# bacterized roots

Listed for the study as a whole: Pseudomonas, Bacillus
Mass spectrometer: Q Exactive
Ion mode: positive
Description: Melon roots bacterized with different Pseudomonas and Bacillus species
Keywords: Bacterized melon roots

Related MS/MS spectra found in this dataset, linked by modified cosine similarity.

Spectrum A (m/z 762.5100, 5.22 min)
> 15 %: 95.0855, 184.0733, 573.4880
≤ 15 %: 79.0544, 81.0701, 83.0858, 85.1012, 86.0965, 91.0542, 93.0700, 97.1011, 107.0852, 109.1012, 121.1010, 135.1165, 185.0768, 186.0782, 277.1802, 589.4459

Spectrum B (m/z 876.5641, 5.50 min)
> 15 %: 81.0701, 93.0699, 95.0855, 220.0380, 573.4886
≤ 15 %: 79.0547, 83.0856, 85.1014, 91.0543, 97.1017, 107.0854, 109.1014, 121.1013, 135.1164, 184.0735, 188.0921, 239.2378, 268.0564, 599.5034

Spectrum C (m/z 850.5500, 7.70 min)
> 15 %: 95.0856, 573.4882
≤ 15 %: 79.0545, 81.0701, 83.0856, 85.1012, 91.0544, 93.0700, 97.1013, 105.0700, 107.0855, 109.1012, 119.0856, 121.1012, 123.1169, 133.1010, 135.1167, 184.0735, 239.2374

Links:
A to C: +88.0400, +H8O5
C to B: +26.0142, +C2H2

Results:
C: C43H81NO13P+; most likely C43H77O13P as [M+NH4]+. No structure assigned.
A: The ion is best explained as C43H73NO8P+.
B: [M+NH4]+ of PI 36:4, C45H79O13P.
